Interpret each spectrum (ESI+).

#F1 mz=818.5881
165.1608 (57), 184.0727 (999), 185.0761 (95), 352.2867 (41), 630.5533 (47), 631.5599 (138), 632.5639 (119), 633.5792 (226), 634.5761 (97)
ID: Likely formula C44H84NO10P ([M+H]+, ion C44H85NO10P+). Likely class: Glycerophospholipids. It comes off at 1146 s.
Fragment ions: 634.5761: C40H76NO4+ (C4H9O6P lost); 633.5792: C41H77O4+ (C3H8NO6P lost); 630.5533: C37H77NO4P+ (C7H8O6 lost); 184.0727: C5H15NO4P+

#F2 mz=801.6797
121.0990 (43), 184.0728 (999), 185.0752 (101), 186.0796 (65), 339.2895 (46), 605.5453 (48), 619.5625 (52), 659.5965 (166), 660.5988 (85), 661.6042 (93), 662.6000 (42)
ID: Level 3: SM 41:1;O2 | C46H93N2O6P | [M+H]+. Sum composition; the individual chains are not resolved. It comes off at 399 s.
Fragment ions: 184.0728: C5H15NO4P+

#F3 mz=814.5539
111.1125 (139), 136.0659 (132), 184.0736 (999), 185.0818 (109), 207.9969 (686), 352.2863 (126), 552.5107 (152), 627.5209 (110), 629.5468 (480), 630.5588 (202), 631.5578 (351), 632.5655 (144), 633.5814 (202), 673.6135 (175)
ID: Lipid: PS 38:3 (C44H80NO10P, [M+H]+). It comes off at 1093 s.
Fragment ions: 633.5814: C41H77O4+ (C3H4NO6P lost); 630.5588: C37H77NO4P+ (C7H4O6 lost); 629.5468: C41H73O4+ (C3H8NO6P lost); 552.5107: C38H66NO+; 352.2863: C21H38NO3+; 185.0818: C9H13O4+

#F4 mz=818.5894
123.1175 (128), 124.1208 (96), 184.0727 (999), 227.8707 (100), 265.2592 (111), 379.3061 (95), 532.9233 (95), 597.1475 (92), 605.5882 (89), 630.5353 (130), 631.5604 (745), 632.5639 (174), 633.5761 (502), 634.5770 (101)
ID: PS 38:1, C44H84NO10P, [M+H]+; phosphatidylserine by its class-specific fragments. It comes off at 1184 s.
Fragment ions: 379.3061: C20H43O6+; 123.1175: C9H15+

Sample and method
MS platform: maXis
Study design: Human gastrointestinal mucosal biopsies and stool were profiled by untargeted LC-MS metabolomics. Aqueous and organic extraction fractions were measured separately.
Method: aqueous extract, maXis
Run type: blank
Title: Human dataset
Repository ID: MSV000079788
